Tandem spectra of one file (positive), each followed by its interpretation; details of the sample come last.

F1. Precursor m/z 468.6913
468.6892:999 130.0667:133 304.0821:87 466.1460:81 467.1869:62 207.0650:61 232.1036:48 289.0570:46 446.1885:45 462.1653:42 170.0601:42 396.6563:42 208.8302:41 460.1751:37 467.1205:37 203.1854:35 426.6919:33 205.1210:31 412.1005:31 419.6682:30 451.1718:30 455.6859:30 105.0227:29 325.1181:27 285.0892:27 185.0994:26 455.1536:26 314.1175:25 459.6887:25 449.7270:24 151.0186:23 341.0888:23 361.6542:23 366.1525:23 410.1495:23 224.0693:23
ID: Unknown. Observed at 193 s.

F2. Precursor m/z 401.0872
105.0331:999[C7H5O+] 401.0843:167[C20H17O9+ precursor] 279.0469:107 251.0617:75 270.1349:44 106.0361:43 384.1360:40
ID: Ion formula C20H17O9+; adduct and structure open. This ion alone may not settle the call. Observed at 193 s.

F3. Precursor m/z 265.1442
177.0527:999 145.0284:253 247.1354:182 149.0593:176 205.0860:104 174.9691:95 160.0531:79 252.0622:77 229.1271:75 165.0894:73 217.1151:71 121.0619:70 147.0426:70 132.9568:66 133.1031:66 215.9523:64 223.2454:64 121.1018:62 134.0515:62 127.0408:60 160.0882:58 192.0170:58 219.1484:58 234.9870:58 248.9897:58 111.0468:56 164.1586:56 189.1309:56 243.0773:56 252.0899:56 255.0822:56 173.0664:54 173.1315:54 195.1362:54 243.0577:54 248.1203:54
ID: Unassigned. Observed at 91 s.

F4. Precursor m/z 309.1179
147.0655:999[C6H11O4+] 85.0289:546[C4H5O2+] 129.0559:523 309.1151:152[C12H21O9+ precursor] 189.0897:86 145.0506:76 255.0928:76 75.0437:67[C3H7O2+] 216.0284:67 125.0010:60 147.0432:55[C9H7O2+] 121.0634:50 163.0610:50[C6H11O5+] 287.3569:45 233.9594:44 176.0167:42
ID: Ion formula C12H21O9+; adduct and structure open. Observed at 167 s.
Ranked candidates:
30% Neohesperidose, CC1OC(OC2C(O)OC(CO)C(O)C2O)C(O)C(O)C1O as [M+H-H2O]+
8% OCC1OC(OC2C3COC2C(O)CO3)C(O)C(O)C1O as [M+H]+
5% CC1(C(=O)O)OC1CCOC1OC(CO)C(O)C(O)C1O as [M+H]+
57% not listed

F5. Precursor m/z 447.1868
85.0280:999[C4H5O2+] 129.0537:892[C6H9O3+] 147.0656:826[C6H11O4+] 249.1120:438[C14H17O4+] 177.0552:362[C10H9O3+] 285.0758:331 187.0729:246 148.0688:233 147.0428:214 250.1098:205 121.0642:180[C8H9O+] 231.0936:180 309.1193:180 127.0387:170[C6H7O3+] 213.1021:161 289.0863:151 320.1055:142 279.0700:132[C10H15O9+] 97.0281:126[C5H5O2+] 145.0350:126 229.0853:126[C14H13O3+] 428.1182:126 185.0935:117 350.0700:117 267.1185:113 445.1946:113 265.1120:110 265.0672:107 295.1183:107[C15H19O6+] 326.1445:107 363.1163:107 199.1740:104 285.1266:104 189.0562:101 234.9868:101 441.0958:101
ID: Ion formula C20H31O11+; adduct and structure open. Observed at 106 s.

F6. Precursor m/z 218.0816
218.0818:999[C12H12NO3+ precursor] 173.0838:103[C11H11NO+•] 200.0706:44[C12H10NO2+] 174.0909:31[C11H12NO+] 159.0688:24 172.0755:14[C11H10NO+] 144.0796:14 158.0580:7 201.0798:6 131.0707:6 130.0653:5[C9H8N+]
ID: Ion formula C12H12NO3+; adduct and structure open. Observed at 91 s.

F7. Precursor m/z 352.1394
352.1394:999[C17H22NO7+ precursor] 190.0865:471[C11H12NO2+] 144.0806:71[C10H10N+] 191.0903:47 350.1226:27 160.0762:25[C10H10NO+] 174.0571:22
ID: Likely formula C17H21NO7 ([M+H]+, ion C17H22NO7+). Observed at 87 s.
Ranked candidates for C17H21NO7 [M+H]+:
9% Cn1c(=O)cc(COC2OC(CO)C(O)C(O)C2O)c2ccccc21 (in silico)
8% Cn1c(COC2OC(CO)C(O)C(O)C2O)cc(=O)c2ccccc21 (in silico)
83% not listed

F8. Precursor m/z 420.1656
258.1132:999[C15H16NO3+] 242.1187:443 121.0639:303[C8H9O+] 121.0284:229[C7H5O2+] 260.1269:227 418.1862:160 188.0720:147 259.1190:144 270.0780:107 138.0904:72[C8H12NO+] 134.0596:71[C8H8NO+] 152.1096:64 261.1308:61 210.0942:59 243.1219:57 402.1266:55 324.0864:49[C18H14NO5+] 336.0859:47[C19H14NO5+] 296.0897:41
ID: Likely formula C21H25NO8 ([M+H]+, ion C21H26NO8+). Likely class: Organooxygen compounds. Observed at 130 s.
Ranked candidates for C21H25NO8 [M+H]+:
14% O=C(NCCc1ccc(O)cc1)c1ccccc1OC1OC(CO)C(O)C(O)C1O (in silico)
4% O=C(NCCc1ccc(OC2OC(CO)C(O)C(O)C2O)cc1)c1ccc(O)cc1 (in silico)
3% O=C(NCCc1ccc(O)cc1)c1ccc(OC2OC(CO)C(O)C(O)C2O)cc1 (in silico)
79% not listed

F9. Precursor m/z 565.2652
459.2374:999[C26H35O7+] 565.2650:808[C29H41O11+ precursor] 487.2332:598[C27H35O8+] 207.0656:555[C11H11O4+] 441.2256:548[C26H33O6+] 167.0723:436 219.1034:372 460.2494:310 427.2099:275[C25H31O6+] 399.2189:245 163.1124:228[C11H15O+] 133.1011:218[C10H13+] 445.2248:208 469.2182:201 488.2391:198 312.1200:176[C15H20O7+•] 207.0976:174 417.2235:169 145.0503:159[C6H9O4+] 153.0537:149[C8H9O3+] 423.2161:149[C26H31O5+] 218.1157:136 337.1092:134 369.1204:134 311.2077:131 443.2313:121 446.2344:121 533.2310:121 175.0412:114 405.2072:114[C26H29O4+] 506.2475:114 184.1245:112[C14H16+•] 341.1108:112 442.2370:112 225.1620:107 355.1867:107
ID: Ion formula C29H41O11+; adduct and structure open. Observed at 213 s.

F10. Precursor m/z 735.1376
379.0647:999 147.0444:297[C9H7O2+] 233.0283:177[C8H9O8+] 380.0665:122 220.1177:57 169.0267:47[C9H6NaO2+]
ID: Ion formula C30H32NaO20+; adduct and structure open. Observed at 76 s.

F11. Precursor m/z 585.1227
585.1205:999[C26H26NaO14+ precursor] 147.0448:494[C9H7O2+] 207.0660:412[C11H11O4+] 233.0271:303[C6H10NaO8+] 439.0838:297[C17H20NaO12+] 379.0614:235 220.0973:235 229.0460:230 175.0390:212[C10H7O3+] 467.1533:144 202.0857:102 119.0508:64 148.0481:63 382.1463:54 440.0933:54 317.0428:53[C17H10NaO5+] 209.0713:49 169.0237:47 230.0603:41 240.1002:40 241.0706:34[C11H13O6+] 175.0632:32 210.0693:30 147.0826:30 177.0506:30 440.0558:29 187.0290:28 272.1105:28 583.2260:28 403.1500:27 455.0511:27 509.1265:27 386.8259:26 190.0872:26 361.0573:26 200.0869:25
ID: Likely formula C26H26O14 ([M+Na]+, ion C26H26NaO14+). Observed at 139 s.

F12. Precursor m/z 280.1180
162.0759:999[C6H12NO4+] 280.1177:466[C14H18NO5+ precursor] 116.0706:440[C5H10NO2+] 234.1121:291[C13H16NO3+] 91.0541:230[C7H7+] 88.0390:173[C3H6NO2+] 234.0802:120 206.0809:102[C11H12NO3+] 163.0802:93 262.1066:88[C14H16NO4+] 102.0532:60 235.1194:47 235.0819:42 159.0419:42 117.0739:41
ID: Likely formula C14H17NO5 ([M+H]+, ion C14H18NO5+). Observed at 171 s.
Ranked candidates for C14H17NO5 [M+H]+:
25% 4-ethoxy-4-oxo-2-[(2-phenylacetyl)amino]butanoic acid, CCOC(=O)CC(NC(=O)Cc1ccccc1)C(=O)O
12% CCOC(=O)C(CC(=O)O)NC(=O)Cc1ccccc1 (in silico)
63% not listed

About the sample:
Sample origin: Citrus sinensis
MS platform: maXis 4G
Preparation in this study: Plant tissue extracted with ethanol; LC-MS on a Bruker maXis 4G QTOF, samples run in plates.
Run details: strain: Parson Brown; hlb disease rating: 2; genotype: rootstock: Sour Orange; material: Roots; health: Survivor
Data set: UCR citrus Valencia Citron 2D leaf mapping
